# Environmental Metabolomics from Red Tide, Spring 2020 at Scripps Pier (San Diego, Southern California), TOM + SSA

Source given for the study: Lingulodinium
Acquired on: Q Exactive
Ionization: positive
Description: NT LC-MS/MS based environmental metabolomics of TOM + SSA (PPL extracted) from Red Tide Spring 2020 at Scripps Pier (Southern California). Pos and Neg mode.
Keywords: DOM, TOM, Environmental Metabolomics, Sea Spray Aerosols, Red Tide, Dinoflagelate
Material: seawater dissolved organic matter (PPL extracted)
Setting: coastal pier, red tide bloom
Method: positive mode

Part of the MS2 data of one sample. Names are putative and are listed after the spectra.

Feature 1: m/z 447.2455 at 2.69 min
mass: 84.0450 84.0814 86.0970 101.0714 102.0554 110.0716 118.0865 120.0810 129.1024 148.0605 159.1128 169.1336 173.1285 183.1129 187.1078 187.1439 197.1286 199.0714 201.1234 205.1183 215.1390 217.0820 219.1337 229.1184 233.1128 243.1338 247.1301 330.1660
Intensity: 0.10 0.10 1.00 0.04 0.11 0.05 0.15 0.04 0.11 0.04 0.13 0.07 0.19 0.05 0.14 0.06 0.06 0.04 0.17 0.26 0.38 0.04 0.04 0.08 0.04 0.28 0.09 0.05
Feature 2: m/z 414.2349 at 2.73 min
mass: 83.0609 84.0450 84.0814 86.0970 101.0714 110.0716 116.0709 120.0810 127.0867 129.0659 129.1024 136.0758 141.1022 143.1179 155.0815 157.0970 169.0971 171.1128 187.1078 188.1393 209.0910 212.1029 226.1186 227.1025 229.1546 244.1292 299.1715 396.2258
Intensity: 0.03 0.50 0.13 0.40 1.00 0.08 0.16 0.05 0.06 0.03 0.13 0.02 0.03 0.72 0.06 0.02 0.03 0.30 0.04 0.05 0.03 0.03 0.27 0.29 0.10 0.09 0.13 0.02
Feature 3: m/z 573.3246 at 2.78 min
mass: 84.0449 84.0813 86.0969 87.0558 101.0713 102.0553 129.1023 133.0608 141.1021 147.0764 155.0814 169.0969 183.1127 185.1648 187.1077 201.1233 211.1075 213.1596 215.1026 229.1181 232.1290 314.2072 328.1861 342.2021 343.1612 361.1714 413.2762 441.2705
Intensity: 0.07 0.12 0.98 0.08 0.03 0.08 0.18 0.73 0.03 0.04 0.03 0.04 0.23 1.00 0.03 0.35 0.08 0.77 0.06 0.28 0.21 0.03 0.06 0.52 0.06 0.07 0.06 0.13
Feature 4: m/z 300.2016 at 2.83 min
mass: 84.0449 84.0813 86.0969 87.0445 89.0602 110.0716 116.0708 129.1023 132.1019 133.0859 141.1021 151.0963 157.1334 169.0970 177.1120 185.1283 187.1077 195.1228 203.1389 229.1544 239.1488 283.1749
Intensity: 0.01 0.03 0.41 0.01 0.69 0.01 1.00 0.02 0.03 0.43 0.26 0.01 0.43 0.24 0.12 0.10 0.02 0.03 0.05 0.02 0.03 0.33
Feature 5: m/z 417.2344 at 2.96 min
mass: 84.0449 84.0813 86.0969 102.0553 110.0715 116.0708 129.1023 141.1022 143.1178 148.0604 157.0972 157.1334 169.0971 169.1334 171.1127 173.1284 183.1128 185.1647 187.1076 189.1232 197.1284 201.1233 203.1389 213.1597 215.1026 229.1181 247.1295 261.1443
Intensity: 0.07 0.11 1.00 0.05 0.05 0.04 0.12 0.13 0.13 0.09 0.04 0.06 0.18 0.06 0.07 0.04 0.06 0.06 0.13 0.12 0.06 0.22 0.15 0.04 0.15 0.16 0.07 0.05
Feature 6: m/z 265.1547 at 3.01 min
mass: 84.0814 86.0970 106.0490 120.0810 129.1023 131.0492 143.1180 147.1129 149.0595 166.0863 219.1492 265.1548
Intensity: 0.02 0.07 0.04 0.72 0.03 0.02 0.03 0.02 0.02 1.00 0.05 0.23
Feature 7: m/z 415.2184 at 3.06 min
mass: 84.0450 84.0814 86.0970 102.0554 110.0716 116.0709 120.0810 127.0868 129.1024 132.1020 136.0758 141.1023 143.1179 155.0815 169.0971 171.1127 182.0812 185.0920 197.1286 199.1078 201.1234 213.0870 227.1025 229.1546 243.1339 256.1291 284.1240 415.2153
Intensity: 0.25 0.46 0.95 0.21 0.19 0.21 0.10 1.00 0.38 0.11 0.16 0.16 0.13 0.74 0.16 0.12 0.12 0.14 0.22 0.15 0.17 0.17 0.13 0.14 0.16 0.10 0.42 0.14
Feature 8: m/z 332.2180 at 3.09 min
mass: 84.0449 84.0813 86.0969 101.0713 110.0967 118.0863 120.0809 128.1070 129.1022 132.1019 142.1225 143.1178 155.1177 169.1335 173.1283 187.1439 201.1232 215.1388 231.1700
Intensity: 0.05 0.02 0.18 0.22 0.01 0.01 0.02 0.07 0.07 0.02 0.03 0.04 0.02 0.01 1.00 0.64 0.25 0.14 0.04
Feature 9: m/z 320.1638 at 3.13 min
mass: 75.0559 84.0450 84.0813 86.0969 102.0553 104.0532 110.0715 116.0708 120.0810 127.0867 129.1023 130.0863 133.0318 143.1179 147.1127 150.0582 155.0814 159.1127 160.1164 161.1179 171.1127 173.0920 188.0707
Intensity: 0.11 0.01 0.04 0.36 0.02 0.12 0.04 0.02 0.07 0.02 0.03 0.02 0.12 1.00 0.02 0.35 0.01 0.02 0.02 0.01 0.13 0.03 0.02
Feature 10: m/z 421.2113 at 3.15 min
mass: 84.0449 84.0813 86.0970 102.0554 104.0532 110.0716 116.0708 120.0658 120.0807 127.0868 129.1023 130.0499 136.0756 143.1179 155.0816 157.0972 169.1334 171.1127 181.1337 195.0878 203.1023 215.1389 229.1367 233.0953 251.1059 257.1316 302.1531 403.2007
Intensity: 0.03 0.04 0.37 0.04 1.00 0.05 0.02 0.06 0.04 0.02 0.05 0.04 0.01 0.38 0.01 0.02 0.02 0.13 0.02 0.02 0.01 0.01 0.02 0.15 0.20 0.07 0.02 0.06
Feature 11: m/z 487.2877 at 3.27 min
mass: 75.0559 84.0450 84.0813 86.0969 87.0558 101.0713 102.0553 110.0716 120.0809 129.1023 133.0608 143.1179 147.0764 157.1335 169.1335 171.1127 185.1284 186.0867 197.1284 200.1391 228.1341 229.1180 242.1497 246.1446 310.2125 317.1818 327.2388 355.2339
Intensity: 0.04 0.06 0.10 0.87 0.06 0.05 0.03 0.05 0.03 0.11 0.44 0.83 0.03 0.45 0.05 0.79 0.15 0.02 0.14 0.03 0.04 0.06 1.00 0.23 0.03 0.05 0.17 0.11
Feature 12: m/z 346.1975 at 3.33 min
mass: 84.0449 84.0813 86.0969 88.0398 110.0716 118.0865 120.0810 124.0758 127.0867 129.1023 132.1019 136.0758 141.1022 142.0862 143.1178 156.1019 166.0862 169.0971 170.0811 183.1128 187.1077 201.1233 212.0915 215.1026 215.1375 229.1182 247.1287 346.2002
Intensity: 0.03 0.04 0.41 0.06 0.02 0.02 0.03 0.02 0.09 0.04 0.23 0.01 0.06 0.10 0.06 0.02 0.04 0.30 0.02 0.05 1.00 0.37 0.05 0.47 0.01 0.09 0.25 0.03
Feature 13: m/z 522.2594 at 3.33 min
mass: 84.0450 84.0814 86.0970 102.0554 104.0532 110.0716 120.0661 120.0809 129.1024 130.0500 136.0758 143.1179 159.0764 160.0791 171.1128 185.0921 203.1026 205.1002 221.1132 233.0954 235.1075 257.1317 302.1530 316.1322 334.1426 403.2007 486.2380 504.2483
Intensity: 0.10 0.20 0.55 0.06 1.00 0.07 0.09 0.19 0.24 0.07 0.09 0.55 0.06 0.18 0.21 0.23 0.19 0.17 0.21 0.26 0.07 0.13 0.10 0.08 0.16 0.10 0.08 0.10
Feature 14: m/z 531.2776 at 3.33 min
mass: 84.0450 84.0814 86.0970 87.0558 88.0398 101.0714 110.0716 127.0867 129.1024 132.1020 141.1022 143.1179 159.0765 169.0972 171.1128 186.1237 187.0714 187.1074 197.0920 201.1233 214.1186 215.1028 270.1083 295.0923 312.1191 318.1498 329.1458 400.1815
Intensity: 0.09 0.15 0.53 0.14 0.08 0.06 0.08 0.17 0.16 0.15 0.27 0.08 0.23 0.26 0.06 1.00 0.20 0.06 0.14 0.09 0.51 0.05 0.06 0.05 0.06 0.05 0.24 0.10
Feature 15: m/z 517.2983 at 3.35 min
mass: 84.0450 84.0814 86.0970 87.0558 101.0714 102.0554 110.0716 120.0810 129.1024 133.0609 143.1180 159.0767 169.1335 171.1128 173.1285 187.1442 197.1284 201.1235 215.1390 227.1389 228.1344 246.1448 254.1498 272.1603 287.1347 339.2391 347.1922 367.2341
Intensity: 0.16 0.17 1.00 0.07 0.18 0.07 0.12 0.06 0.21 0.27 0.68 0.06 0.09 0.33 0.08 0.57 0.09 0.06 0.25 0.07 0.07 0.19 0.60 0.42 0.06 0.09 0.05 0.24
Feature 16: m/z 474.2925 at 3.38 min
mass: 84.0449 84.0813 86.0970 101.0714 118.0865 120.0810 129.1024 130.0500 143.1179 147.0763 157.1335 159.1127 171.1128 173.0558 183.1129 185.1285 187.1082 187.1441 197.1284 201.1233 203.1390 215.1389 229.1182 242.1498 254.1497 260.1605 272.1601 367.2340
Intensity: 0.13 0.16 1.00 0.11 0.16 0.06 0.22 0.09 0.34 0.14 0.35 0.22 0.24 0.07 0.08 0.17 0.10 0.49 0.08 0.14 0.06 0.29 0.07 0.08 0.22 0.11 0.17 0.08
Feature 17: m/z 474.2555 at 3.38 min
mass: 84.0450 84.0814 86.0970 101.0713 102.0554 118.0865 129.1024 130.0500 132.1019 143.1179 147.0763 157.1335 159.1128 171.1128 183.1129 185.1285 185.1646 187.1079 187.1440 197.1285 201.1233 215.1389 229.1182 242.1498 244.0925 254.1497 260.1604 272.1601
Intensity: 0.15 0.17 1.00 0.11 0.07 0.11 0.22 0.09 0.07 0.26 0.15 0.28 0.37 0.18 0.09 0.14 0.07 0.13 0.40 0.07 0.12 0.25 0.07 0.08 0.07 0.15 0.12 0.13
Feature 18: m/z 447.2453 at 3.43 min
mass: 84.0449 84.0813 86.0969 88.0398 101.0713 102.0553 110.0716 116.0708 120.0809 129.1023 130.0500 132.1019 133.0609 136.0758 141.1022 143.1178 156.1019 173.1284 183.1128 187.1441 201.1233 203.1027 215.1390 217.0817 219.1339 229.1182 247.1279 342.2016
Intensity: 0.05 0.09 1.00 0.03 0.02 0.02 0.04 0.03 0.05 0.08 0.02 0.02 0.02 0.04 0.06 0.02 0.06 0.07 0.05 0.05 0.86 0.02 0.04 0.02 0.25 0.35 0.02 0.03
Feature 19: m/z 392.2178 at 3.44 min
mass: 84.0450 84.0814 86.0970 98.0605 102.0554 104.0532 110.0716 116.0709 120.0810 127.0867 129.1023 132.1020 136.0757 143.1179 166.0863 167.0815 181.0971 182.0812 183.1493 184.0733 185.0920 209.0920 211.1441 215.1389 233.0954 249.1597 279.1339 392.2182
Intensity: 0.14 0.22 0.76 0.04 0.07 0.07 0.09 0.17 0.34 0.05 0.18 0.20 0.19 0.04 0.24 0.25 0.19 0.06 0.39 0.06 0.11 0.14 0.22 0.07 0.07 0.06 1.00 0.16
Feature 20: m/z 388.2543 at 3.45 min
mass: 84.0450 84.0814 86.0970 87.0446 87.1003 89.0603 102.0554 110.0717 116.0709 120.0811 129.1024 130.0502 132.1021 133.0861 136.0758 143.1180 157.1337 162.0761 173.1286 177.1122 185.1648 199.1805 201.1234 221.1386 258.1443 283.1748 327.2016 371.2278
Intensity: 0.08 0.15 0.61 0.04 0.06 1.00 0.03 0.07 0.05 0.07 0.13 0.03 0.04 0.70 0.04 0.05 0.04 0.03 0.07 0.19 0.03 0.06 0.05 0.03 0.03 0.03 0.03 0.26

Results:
1 (447.2455): Likely formula C19H34N4O8 ([M+H]+, ion C19H35N4O8+).
2 (414.2349): Likely formula C18H31N5O6 ([M+H]+, ion C18H32N5O6+).
3 (573.3246): Likely formula C25H44N6O9 ([M+H]+, ion C25H45N6O9+). Class: Carboxylic acids and derivatives. (p = 1.00)
4 (300.2016): The ion is C12H30NO7+. (p = 1.00)
5 (417.2344): Likely formula C18H32N4O7 ([M+H]+, ion C18H33N4O7+). Class: Polypeptides.
6 (265.1547): Likely formula C14H20N2O3 ([M+H]+, ion C14H21N2O3+). Class: Carboxylic acids and derivatives. (p = 0.99).
Structure candidates for C14H20N2O3 [M+H]+, most likely first: Valylphenylalanine, CC(C)C(N)C(=O)NC(Cc1ccccc1)C(=O)O (30%); none of these (70%)
7 (415.2184): Likely formula C18H30N4O7 ([M+H]+, ion C18H31N4O7+).
8 (332.2180): Likely formula C15H29N3O5 ([M+H]+, ion C15H30N3O5+).
Structure candidates for C15H29N3O5 [M+H]+, most likely first: Thr-Val-Ile, CCC(C)C(NC(=O)C(NC(=O)C(N)C(C)O)C(C)C)C(=O)O (13%); Thr-Val-Leu, CC(C)CC(NC(=O)C(NC(=O)C(N)C(C)O)C(C)C)C(=O)O (11%); none of these (76%)
9 (320.1638): Level 3: related to the [M+H]+ ion of Leu-met, CSCCC(NC(=O)C(N)CC(C)C)C(=O)O, with +C2H3NO (+57.0215 Da). That gives C13H25N3O4S ([M+H]+). The formula is firmer than the structure.
10 (421.2113): Likely formula C17H32N4O6S ([M+H]+, ion C17H33N4O6S+).
11 (487.2877): Likely formula C21H38N6O7 ([M+H]+, ion C21H39N6O7+). Class: Polypeptides.
12 (346.1975): Likely formula C15H27N3O6 ([M+H]+, ion C15H28N3O6+). Class: Polypeptides. (p = 1.00).
Structure candidates for C15H27N3O6 [M+H]+, most likely first: Val-Asp-Ile, CCC(C)C(NC(=O)C(CC(=O)O)NC(=O)C(N)C(C)C)C(=O)O (6%); Asp-Val-Ile, CCC(C)C(NC(=O)C(NC(=O)C(N)CC(=O)O)C(C)C)C(=O)O (4%); Leu-Asp-Val, CC(C)CC(N)C(=O)NC(CC(=O)O)C(=O)NC(C(=O)O)C(C)C (4%); Val-Asp-Leu, CC(C)CC(NC(=O)C(CC(=O)O)NC(=O)C(N)C(C)C)C(=O)O (3%); Asp-Val-Leu, CC(C)CC(NC(=O)C(NC(=O)C(N)CC(=O)O)C(C)C)C(=O)O (3%); none of these (80%)
13 (522.2594): Likely formula C21H39N5O8S ([M+H]+, ion C21H40N5O8S+). Class: Carboxylic acids and derivatives. (p = 0.99)
14 (531.2776): Likely formula C22H38N6O9 ([M+H]+, ion C22H39N6O9+). Class: Carboxylic acids and derivatives.
15 (517.2983): Likely formula C22H40N6O8 ([M+H]+, ion C22H41N6O8+).
16 (474.2925): Likely formula C21H39N5O7 ([M+H]+, ion C21H40N5O7+). (p = 0.91)
17 (474.2555): Likely formula C20H35N5O8 ([M+H]+, ion C20H36N5O8+).
18 (447.2453): Likely formula C19H34N4O8 ([M+H]+, ion C19H35N4O8+). Class: Polypeptides.
19 (392.2178): Likely formula C20H29N3O5 ([M+H]+, ion C20H30N3O5+). (p = 1.00)
20 (388.2543): The ion is C16H38NO9+. Class: Organooxygen compounds.
